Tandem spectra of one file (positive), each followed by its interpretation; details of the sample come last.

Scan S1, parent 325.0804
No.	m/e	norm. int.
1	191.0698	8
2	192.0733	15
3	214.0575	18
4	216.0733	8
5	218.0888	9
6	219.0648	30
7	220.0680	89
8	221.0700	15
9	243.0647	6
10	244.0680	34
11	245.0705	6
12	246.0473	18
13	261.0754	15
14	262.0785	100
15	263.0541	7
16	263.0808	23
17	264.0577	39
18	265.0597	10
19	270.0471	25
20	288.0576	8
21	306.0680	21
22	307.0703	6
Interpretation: No annotation. RT 3.6 min.

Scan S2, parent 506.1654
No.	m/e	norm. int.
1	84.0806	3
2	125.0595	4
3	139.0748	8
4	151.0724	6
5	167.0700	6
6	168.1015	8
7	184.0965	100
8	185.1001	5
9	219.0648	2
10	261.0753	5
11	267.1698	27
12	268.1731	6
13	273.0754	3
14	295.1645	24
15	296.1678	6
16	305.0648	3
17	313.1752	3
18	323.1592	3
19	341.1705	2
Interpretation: Unknown. RT 3.6 min.

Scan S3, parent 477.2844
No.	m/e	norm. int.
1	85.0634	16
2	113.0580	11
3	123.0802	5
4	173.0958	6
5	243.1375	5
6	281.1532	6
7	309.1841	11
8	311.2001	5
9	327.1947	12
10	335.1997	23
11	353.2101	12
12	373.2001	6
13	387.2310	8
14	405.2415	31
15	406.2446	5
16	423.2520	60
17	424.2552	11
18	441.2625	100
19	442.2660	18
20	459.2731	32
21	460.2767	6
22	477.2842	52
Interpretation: Composition C27H41O7+; not identified further. RT 3.6 min.
Peak formulas, by exact mass: 477.2842 C27H41O7+ precursor; 459.2731 C27H39O6+ (H2O lost); 441.2625 C27H37O5+ (2 H2O lost); 423.2520 C27H35O4+ (3 H2O lost); 405.2415 C27H33O3+ (H8O4 lost); 387.2310 C27H31O2+ (H10O5 lost); 373.2001 C22H29O5+ (C5H12O2 lost); 327.1947 C21H27O3+ (C6H14O4 lost); 311.2001 C21H27O2+ (C6H14O5 lost); 243.1375 C16H19O2+; 173.0958 C12H13O+; 123.0802 C8H11O+

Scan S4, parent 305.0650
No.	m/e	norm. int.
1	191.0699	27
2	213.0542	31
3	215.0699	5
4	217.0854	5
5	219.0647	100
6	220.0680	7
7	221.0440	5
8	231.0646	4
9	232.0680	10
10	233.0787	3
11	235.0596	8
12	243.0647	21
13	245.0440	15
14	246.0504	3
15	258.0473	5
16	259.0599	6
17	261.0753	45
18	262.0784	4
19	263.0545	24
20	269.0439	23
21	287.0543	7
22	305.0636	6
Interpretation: Composition C15H13O7+; not identified further. RT 3.6 min.
Peak formulas, by exact mass: 305.0636 C15H13O7+ precursor; 287.0543 C15H11O6+ (H2O lost); 269.0439 C15H9O5+ (2 H2O lost); 263.0545 C13H11O6+ (C2H2O lost); 261.0753 C14H13O5+ (CO2 lost); 259.0599 C14H11O5+ (CH2O2 lost); 245.0440 C13H9O5+ (C2H4O2 lost); 243.0647 C14H11O4+ (CH2O3 lost); 235.0596 C12H11O5+ (C3H2O2 lost); 221.0440 C11H9O5+ (C4H4O2 lost); 219.0647 C12H11O4+ (C3H2O3 lost); 217.0854 C13H13O3+ (C2O4 lost); 215.0699 C13H11O3+ (C2H2O4 lost); 213.0542 C13H9O3+ (C2H4O4 lost); 191.0699 C11H11O3+ (C4H2O4 lost)

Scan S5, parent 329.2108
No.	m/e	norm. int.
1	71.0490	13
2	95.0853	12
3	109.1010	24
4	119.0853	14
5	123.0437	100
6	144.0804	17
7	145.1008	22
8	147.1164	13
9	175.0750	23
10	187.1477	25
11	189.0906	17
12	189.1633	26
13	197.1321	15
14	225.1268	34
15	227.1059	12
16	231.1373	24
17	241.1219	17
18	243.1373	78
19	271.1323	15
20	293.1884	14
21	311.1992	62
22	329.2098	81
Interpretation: Composition C21H29O3+; not identified further. RT 3.6 min.
Peak formulas, by exact mass: 329.2098 C21H29O3+ precursor; 311.1992 C21H27O2+ (H2O lost); 293.1884 C21H25O+ (2 H2O lost); 271.1323 C17H19O3+ (C4H10 lost); 243.1373 C16H19O2+ (C5H10O lost); 241.1219 C16H17O2+ (C5H12O lost); 231.1373 C15H19O2+ (C6H10O lost); 227.1059 C15H15O2+ (C6H14O lost); 225.1268 C16H17O+ (C5H12O2 lost); 197.1321 C15H17+ (C6H12O3 lost); 189.1633 C14H21+ (C7H8O3 lost); 189.0906 C12H13O2+ (C9H16O lost); 187.1477 C14H19+ (C7H10O3 lost); 175.0750 C11H11O2+ (C10H18O lost); 147.1164 C11H15+ (C10H14O3 lost); 145.1008 C11H13+ (C10H16O3 lost); 123.0437 C7H7O2+; 119.0853 C9H11+; 109.1010 C8H13+; 95.0853 C7H11+; 71.0490 C4H7O+

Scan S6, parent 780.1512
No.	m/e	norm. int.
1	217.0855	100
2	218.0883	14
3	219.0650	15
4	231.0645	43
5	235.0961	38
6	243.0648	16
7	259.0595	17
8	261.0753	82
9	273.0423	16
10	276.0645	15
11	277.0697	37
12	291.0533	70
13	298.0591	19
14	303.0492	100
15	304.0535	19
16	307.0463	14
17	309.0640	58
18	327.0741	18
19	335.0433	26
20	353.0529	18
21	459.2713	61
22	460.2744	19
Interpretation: No annotation. RT 3.6 min.

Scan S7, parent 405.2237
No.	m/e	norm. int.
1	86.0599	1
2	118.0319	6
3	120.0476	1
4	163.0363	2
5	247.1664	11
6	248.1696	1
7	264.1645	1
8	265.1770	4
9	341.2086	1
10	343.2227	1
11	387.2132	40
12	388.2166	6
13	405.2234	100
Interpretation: Likely formula C21H34O6 ([M+Na]+, ion C21H34NaO6+). Class: Prenol lipids. RT 3.6 min.
Peak formulas, by exact mass: 405.2234 C21H34NaO6+ precursor; 387.2132 C21H32NaO5+ (H2O lost); 265.1770 C14H26NaO3+ (C7H8O3 lost); 247.1664 C14H24NaO2+ (C7H10O4 lost); 163.0363 C7H8NaO3+

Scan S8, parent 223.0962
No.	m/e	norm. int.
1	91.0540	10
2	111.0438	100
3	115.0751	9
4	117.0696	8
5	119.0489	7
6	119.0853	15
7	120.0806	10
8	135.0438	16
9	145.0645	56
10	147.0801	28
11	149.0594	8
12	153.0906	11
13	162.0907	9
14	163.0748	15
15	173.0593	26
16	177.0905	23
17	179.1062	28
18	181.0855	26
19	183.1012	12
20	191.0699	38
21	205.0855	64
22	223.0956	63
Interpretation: Composition C12H15O4+; not identified further. RT 3.6 min.
Peak formulas, by exact mass: 223.0956 C12H15O4+ precursor; 205.0855 C12H13O3+ (H2O lost); 191.0699 C11H11O3+ (CH4O lost); 181.0855 C10H13O3+ (C2H2O lost); 179.1062 C11H15O2+ (CO2 lost); 177.0905 C11H13O2+ (CH2O2 lost); 173.0593 C11H9O2+ (CH6O2 lost); 163.0748 C10H11O2+ (C2H4O2 lost); 153.0906 C9H13O2+ (C3H2O2 lost); 149.0594 C9H9O2+ (C3H6O2 lost); 147.0801 C10H11O+ (C2H4O3 lost); 145.0645 C10H9O+ (C2H6O3 lost); 135.0438 C8H7O2+ (C4H8O2 lost); 119.0853 C9H11+ (C3H4O4 lost); 119.0489 C8H7O+ (C4H8O3 lost); 117.0696 C9H9+ (C3H6O4 lost); 115.0751 C6H11O2+ (C6H4O2 lost); 111.0438 C6H7O2+ (C6H8O2 lost); 91.0540 C7H7+ (C5H8O4 lost)

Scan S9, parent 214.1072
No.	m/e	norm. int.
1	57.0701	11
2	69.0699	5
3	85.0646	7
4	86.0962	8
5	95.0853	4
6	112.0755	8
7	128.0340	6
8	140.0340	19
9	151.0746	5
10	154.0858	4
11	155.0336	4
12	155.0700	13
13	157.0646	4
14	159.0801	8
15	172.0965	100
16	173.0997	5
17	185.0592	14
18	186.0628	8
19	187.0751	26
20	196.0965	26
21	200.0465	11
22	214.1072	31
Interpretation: Likely formula C10H15NO4 ([M+H]+, ion C10H16NO4+). RT 3.6 min.
Peak formulas, by exact mass: 214.1072 C10H16NO4+ precursor; 196.0965 C10H14NO3+ (H2O lost); 172.0965 C8H14NO3+ (C2H2O lost); 155.0700 C8H11O3+ (C2H5NO lost); 155.0336 C7H7O4+ (C3H9N lost); 154.0858 C8H12NO2+ (C2H4O2 lost); 151.0746 C9H11O2+ (CH5NO2 lost); 140.0340 C6H6NO3+ (C4H10O lost); 128.0340 C5H6NO3+ (C5H10O lost); 112.0755 C6H10NO+ (C4H6O3 lost); 86.0962 C5H12N+ (C5H4O4 lost); 85.0646 C5H9O+ (C5H7NO3 lost); 69.0699 C5H9+ (C5H7NO4 lost); 57.0701 C4H9+ (C6H7NO4 lost)

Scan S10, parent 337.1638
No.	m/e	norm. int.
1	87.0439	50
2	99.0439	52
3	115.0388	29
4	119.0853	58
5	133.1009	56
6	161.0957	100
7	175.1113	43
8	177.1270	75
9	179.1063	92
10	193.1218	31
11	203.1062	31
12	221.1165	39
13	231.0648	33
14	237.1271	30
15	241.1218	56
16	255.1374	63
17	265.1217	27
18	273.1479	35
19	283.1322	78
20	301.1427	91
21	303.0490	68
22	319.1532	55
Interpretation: Composition C18H25O6+; not identified further. RT 3.7 min.
Peak formulas, by exact mass: 319.1532 C18H23O5+ (H2O lost); 301.1427 C18H21O4+ (2 H2O lost); 283.1322 C18H19O3+ (3 H2O lost); 273.1479 C17H21O3+ (CH2O2 + H2O lost); 265.1217 C18H17O2+ (H8O4 lost); 255.1374 C17H19O2+ (CH6O4 lost); 241.1218 C16H17O2+ (C2H8O4 lost); 237.1271 C17H17O+ (CH8O5 lost); 221.1165 C13H17O3+ (C5H8O3 lost); 203.1062 C13H15O2+ (C5H10O4 lost); 193.1218 C12H17O2+ (C6H8O4 lost); 179.1063 C11H15O2+ (C7H10O4 lost); 177.1270 C12H17O+ (C6H8O5 lost); 175.1113 C12H15O+ (C6H10O5 lost); 161.0957 C11H13O+ (C7H12O5 lost); 133.1009 C10H13+; 119.0853 C9H11+; 115.0388 C5H7O3+; 99.0439 C5H7O2+; 87.0439 C4H7O2+

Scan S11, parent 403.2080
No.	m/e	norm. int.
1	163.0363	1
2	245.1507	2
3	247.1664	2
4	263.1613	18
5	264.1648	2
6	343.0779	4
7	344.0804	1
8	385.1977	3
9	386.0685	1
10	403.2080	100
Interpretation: Likely formula C21H32O6 ([M+Na]+, ion C21H32NaO6+). RT 3.7 min.
Peak formulas, by exact mass: 403.2080 C21H32NaO6+ precursor; 385.1977 C21H30NaO5+ (H2O lost); 263.1613 C14H24NaO3+ (C7H8O3 lost); 247.1664 C14H24NaO2+ (C7H8O4 lost); 245.1507 C14H22NaO2+ (C7H10O4 lost)

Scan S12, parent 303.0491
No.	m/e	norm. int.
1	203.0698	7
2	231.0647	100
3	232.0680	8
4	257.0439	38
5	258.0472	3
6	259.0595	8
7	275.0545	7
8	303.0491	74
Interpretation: Composition C15H11O7+; not identified further. RT 3.7 min.
Peak formulas, by exact mass: 303.0491 C15H11O7+ precursor; 275.0545 C14H11O6+ (CO lost); 259.0595 C14H11O5+ (CO2 lost); 257.0439 C14H9O5+ (CH2O2 lost); 231.0647 C13H11O4+ (C2O3 lost); 203.0698 C12H11O3+ (C3O4 lost)

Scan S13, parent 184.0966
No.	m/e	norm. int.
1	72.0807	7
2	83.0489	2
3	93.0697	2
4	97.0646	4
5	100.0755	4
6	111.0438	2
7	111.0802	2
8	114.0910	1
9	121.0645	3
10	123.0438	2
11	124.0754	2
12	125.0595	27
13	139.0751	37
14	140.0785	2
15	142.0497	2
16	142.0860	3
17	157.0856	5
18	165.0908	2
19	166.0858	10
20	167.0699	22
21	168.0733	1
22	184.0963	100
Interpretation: Likely formula C9H13NO3 ([M+H]+, ion C9H14NO3+). RT 3.7 min.
Structure candidates for C9H13NO3 [M+H]+, most likely first: 0.15 3-Aipta, CC(=O)C1=C(O)C(C(C)C)NC1=O; 0.85 other
Peak formulas, by exact mass: 184.0963 C9H14NO3+ precursor; 167.0699 C9H11O3+ (NH3 lost); 166.0858 C9H12NO2+ (H2O lost); 157.0856 C8H13O3+ (HCN lost); 142.0860 C7H12NO2+ (C2H2O lost); 142.0497 C6H8NO3+ (C3H6 lost); 139.0751 C8H11O2+ (CH3NO lost); 125.0595 C7H9O2+ (C2H5NO lost); 124.0754 C7H10NO+ (C2H4O2 lost); 123.0438 C7H7O2+ (C2H7NO lost); 121.0645 C8H9O+ (CH5NO2 lost); 111.0802 C7H11O+ (C2H3NO2 lost); 111.0438 C6H7O2+ (C3H7NO lost); 100.0755 C5H10NO+ (C4H4O2 lost); 97.0646 C6H9O+ (C3H5NO2 lost); 93.0697 C7H9+ (C2H5NO3 lost); 83.0489 C5H7O+ (C4H7NO2 lost); 72.0807 C4H10N+ (C5H4O3 lost)

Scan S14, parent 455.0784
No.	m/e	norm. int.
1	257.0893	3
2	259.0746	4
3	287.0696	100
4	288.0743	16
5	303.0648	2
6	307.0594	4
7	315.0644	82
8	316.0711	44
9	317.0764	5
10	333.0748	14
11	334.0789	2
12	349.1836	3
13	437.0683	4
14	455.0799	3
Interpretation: Unknown. RT 3.7 min.

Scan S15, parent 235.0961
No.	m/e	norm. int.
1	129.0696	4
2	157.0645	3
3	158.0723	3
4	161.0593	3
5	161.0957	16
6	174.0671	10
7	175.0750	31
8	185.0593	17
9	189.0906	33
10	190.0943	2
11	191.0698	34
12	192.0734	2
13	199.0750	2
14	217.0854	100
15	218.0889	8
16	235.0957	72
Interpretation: Likely formula C13H14O4 ([M+H]+, ion C13H15O4+). RT 3.7 min.
Peak formulas, by exact mass: 235.0957 C13H15O4+ precursor; 217.0854 C13H13O3+ (H2O lost); 191.0698 C11H11O3+ (C2H4O lost); 189.0906 C12H13O2+ (CH2O2 lost); 185.0593 C12H9O2+ (CH6O2 lost); 175.0750 C11H11O2+ (C2H4O2 lost); 161.0957 C11H13O+ (C2H2O3 lost)

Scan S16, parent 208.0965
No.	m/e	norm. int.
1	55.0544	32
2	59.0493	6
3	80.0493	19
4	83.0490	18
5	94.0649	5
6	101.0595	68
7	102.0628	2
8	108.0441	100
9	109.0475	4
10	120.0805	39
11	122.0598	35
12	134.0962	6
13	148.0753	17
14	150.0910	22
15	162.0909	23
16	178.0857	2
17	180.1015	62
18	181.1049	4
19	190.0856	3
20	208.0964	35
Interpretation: Composition C11H14NO3+; not identified further. RT 3.7 min.
Peak formulas, by exact mass: 208.0964 C11H14NO3+ precursor; 180.1015 C10H14NO2+ (CO lost); 162.0909 C10H12NO+ (CH2O2 lost); 150.0910 C9H12NO+ (C2H2O2 lost); 148.0753 C9H10NO+ (C2H4O2 lost); 134.0962 C9H12N+ (C2H2O3 lost); 122.0598 C7H8NO+ (C4H6O2 lost); 120.0805 C8H10N+ (C3H4O3 lost); 108.0441 C6H6NO+ (C5H8O2 lost); 101.0595 C5H9O2+ (C6H5NO lost); 94.0649 C6H8N+ (C5H6O3 lost); 83.0490 C5H7O+ (C6H7NO2 lost); 80.0493 C5H6N+ (C6H8O3 lost); 59.0493 C3H7O+ (C8H7NO2 lost); 55.0544 C4H7+ (C7H7NO3 lost)

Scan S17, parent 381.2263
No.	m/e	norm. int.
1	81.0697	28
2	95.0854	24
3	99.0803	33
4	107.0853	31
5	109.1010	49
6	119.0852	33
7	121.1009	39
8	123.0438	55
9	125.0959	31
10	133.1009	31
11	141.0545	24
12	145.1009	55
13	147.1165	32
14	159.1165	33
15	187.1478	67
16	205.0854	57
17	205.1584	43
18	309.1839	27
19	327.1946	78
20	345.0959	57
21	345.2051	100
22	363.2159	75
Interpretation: Composition C21H33O6+; not identified further. RT 3.7 min.
Peak formulas, by exact mass: 363.2159 C21H31O5+ (H2O lost); 345.2051 C21H29O4+ (2 H2O lost); 327.1946 C21H27O3+ (3 H2O lost); 309.1839 C21H25O2+ (H8O4 lost); 205.1584 C14H21O+ (C7H12O5 lost); 205.0854 C12H13O3+ (C9H20O3 lost); 187.1478 C14H19+ (C7H14O6 lost); 159.1165 C12H15+; 147.1165 C11H15+; 145.1009 C11H13+; 141.0545 C7H9O3+; 133.1009 C10H13+; 125.0959 C8H13O+; 123.0438 C7H7O2+; 119.0852 C9H11+; 109.1010 C8H13+; 107.0853 C8H11+; 99.0803 C6H11O+; 95.0854 C7H11+; 81.0697 C6H9+

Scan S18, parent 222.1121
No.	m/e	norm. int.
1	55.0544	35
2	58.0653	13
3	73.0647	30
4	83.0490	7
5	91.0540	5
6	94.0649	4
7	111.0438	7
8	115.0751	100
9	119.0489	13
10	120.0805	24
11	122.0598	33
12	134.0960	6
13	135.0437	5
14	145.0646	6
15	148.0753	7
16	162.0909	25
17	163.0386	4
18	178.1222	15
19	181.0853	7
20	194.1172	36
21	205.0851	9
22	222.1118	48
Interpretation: Composition C12H16NO3+; not identified further. RT 3.7 min.
Peak formulas, by exact mass: 222.1118 C12H16NO3+ precursor; 205.0851 C12H13O3+ (NH3 lost); 194.1172 C11H16NO2+ (CO lost); 181.0853 C10H13O3+ (C2H3N lost); 178.1222 C11H16NO+ (CO2 lost); 162.0909 C10H12NO+ (C2H4O2 lost); 148.0753 C9H10NO+ (C3H6O2 lost); 145.0646 C10H9O+ (C2H7NO2 lost); 135.0437 C8H7O2+ (C4H9NO lost); 134.0960 C9H12N+ (C3H4O3 lost); 122.0598 C7H8NO+ (C5H8O2 lost); 120.0805 C8H10N+ (C4H6O3 lost); 119.0489 C8H7O+ (C4H9NO2 lost); 115.0751 C6H11O2+ (C6H5NO lost); 111.0438 C6H7O2+ (C6H9NO lost); 94.0649 C6H8N+ (C6H8O3 lost); 91.0540 C7H7+ (C5H9NO3 lost); 83.0490 C5H7O+ (C7H9NO2 lost); 73.0647 C4H9O+ (C8H7NO2 lost); 58.0653 C3H8N+ (C9H8O3 lost); 55.0544 C4H7+ (C8H9NO3 lost)

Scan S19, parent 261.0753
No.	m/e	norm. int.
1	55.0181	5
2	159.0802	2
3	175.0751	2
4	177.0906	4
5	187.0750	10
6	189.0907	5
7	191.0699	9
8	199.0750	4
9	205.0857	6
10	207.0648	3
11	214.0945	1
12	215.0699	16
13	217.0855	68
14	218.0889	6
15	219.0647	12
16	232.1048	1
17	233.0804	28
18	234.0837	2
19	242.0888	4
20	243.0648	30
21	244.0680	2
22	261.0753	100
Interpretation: Composition C14H13O5+; not identified further. May be an in-source fragment. RT 3.7 min.
Peak formulas, by exact mass: 261.0753 C14H13O5+ precursor; 243.0648 C14H11O4+ (H2O lost); 233.0804 C13H13O4+ (CO lost); 219.0647 C12H11O4+ (C2H2O lost); 217.0855 C13H13O3+ (CO2 lost); 215.0699 C13H11O3+ (CH2O2 lost); 207.0648 C11H11O4+ (C3H2O lost); 205.0857 C12H13O3+ (C2O2 lost); 199.0750 C13H11O2+ (CH2O3 lost); 191.0699 C11H11O3+ (C3H2O2 lost); 189.0907 C12H13O2+ (C2O3 lost); 187.0750 C12H11O2+ (C2H2O3 lost); 177.0906 C11H13O2+ (C3O3 lost); 55.0181 C3H3O+

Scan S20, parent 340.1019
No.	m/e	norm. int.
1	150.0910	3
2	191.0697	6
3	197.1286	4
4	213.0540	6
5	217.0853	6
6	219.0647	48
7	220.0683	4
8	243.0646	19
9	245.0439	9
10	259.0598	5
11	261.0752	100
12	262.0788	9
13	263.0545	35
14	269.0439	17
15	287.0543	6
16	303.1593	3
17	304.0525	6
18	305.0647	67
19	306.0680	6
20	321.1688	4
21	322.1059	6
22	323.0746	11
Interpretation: Composition C15H18NO8+; not identified further. RT 3.7 min.
Peak formulas, by exact mass: 323.0746 C15H15O8+ (NH3 lost); 305.0647 C15H13O7+ (H2O + NH3 lost); 287.0543 C15H11O6+ (2 H2O + NH3 lost); 269.0439 C15H9O5+ (H9NO3 lost); 263.0545 C13H11O6+ (C2H7NO2 lost); 261.0752 C14H13O5+ (CH5NO3 lost); 259.0598 C14H11O5+ (CH7NO3 lost); 245.0439 C13H9O5+ (C2H9NO3 lost); 243.0646 C14H11O4+ (CH7NO4 lost); 219.0647 C12H11O4+ (C3H7NO4 lost); 217.0853 C13H13O3+ (C2H5NO5 lost); 213.0540 C13H9O3+ (C2H9NO5 lost); 191.0697 C11H11O3+ (C4H7NO5 lost)

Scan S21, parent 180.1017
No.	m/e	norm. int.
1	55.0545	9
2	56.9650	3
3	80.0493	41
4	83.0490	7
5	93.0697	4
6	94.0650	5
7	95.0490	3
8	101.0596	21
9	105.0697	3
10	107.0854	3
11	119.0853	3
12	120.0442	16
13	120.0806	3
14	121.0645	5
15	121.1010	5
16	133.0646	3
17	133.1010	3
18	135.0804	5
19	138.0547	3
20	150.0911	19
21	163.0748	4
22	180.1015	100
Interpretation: Composition C10H14NO2+; not identified further. RT 3.7 min.
Peak formulas, by exact mass: 180.1015 C10H14NO2+ precursor; 163.0748 C10H11O2+ (NH3 lost); 150.0911 C9H12NO+ (CH2O lost); 138.0547 C7H8NO2+ (C3H6 lost); 135.0804 C9H11O+ (CH3NO lost); 133.0646 C9H9O+ (CH5NO lost); 121.0645 C8H9O+ (C2H5NO lost); 120.0806 C8H10N+ (C2H4O2 lost); 120.0442 C7H6NO+ (C3H8O lost); 119.0853 C9H11+ (CH3NO2 lost); 107.0854 C8H11+ (C2H3NO2 lost); 105.0697 C8H9+ (C2H5NO2 lost); 101.0596 C5H9O2+ (C5H5N lost); 95.0490 C6H7O+ (C4H7NO lost); 94.0650 C6H8N+ (C4H6O2 lost); 93.0697 C7H9+ (C3H5NO2 lost); 83.0490 C5H7O+ (C5H7NO lost); 80.0493 C5H6N+ (C5H8O2 lost); 55.0545 C4H7+ (C6H7NO2 lost)

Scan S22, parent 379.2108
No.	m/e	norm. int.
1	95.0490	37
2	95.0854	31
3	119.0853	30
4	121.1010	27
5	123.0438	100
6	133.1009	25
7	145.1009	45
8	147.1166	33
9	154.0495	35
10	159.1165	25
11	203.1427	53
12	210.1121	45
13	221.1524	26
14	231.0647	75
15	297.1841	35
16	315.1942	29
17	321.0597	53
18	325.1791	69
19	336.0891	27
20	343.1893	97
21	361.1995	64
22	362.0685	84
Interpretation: Likely formula C21H30O6 ([M+H]+, ion C21H31O6+). RT 3.8 min.
Peak formulas, by exact mass: 361.1995 C21H29O5+ (H2O lost); 343.1893 C21H27O4+ (2 H2O lost); 325.1791 C21H25O3+ (3 H2O lost); 315.1942 C20H27O3+ (CH2O2 + H2O lost); 297.1841 C20H25O2+ (CH6O4 lost); 221.1524 C14H21O2+ (C7H10O4 lost); 203.1427 C14H19O+ (C7H12O5 lost); 159.1165 C12H15+; 147.1166 C11H15+; 145.1009 C11H13+; 133.1009 C10H13+; 123.0438 C7H7O2+; 119.0853 C9H11+; 95.0854 C7H11+; 95.0490 C6H7O+

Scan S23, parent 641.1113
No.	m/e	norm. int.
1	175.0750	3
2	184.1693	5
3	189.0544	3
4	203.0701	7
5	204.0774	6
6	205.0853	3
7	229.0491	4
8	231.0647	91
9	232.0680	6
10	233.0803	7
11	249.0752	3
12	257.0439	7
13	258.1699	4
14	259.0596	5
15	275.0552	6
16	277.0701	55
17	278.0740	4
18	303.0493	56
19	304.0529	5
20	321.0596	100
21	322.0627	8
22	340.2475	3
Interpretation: Composition C30H25O16+; not identified further. RT 3.8 min.
Peak formulas, by exact mass: 321.0596 C15H13O8+; 303.0493 C15H11O7+; 277.0701 C14H13O6+; 275.0552 C14H11O6+; 259.0596 C14H11O5+; 257.0439 C14H9O5+; 233.0803 C13H13O4+; 231.0647 C13H11O4+; 203.0701 C12H11O3+

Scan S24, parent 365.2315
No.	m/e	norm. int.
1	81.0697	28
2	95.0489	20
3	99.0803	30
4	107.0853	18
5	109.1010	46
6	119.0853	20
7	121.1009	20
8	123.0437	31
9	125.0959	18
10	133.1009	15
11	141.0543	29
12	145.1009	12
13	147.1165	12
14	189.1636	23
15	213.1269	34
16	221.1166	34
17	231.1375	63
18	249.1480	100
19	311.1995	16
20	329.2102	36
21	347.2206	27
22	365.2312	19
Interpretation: Composition C21H33O5+; not identified further. Class: Prenol lipids. RT 3.8 min.
Peak formulas, by exact mass: 365.2312 C21H33O5+ precursor; 347.2206 C21H31O4+ (H2O lost); 329.2102 C21H29O3+ (2 H2O lost); 311.1995 C21H27O2+ (3 H2O lost); 249.1480 C15H21O3+ (C6H12O2 lost); 231.1375 C15H19O2+ (C6H14O3 lost); 221.1166 C13H17O3+ (C8H16O2 lost); 189.1636 C14H21+ (C7H12O5 lost); 147.1165 C11H15+; 145.1009 C11H13+; 141.0543 C7H9O3+; 133.1009 C10H13+; 125.0959 C8H13O+; 123.0437 C7H7O2+; 119.0853 C9H11+; 109.1010 C8H13+; 107.0853 C8H11+; 99.0803 C6H11O+; 95.0489 C6H7O+; 81.0697 C6H9+

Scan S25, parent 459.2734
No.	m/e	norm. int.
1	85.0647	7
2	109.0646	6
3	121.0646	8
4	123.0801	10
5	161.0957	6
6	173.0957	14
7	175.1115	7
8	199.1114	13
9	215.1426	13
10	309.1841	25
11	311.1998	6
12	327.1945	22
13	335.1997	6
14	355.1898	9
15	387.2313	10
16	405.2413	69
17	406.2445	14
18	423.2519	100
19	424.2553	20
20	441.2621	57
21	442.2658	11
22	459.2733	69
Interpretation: Composition C27H39O6+; not identified further. Class: Steroids and steroid derivatives. RT 3.8 min.
Peak formulas, by exact mass: 459.2733 C27H39O6+ precursor; 441.2621 C27H37O5+ (H2O lost); 423.2519 C27H35O4+ (2 H2O lost); 405.2413 C27H33O3+ (3 H2O lost); 387.2313 C27H31O2+ (H8O4 lost); 355.1898 C22H27O4+ (C5H12O2 lost); 327.1945 C21H27O3+ (C6H12O3 lost); 311.1998 C21H27O2+ (C6H12O4 lost); 309.1841 C21H25O2+ (C6H14O4 lost); 215.1426 C15H19O+; 199.1114 C14H15O+; 175.1115 C12H15O+; 173.0957 C12H13O+; 161.0957 C11H13O+; 123.0801 C8H11O+; 121.0646 C8H9O+; 109.0646 C7H9O+; 85.0647 C5H9O+

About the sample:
Species: Alternaria
Mass spectrometer: Q Exactive
This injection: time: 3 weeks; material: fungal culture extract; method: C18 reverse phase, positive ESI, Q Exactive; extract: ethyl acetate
Dataset: Chemical and Genetic Fungal Diversity
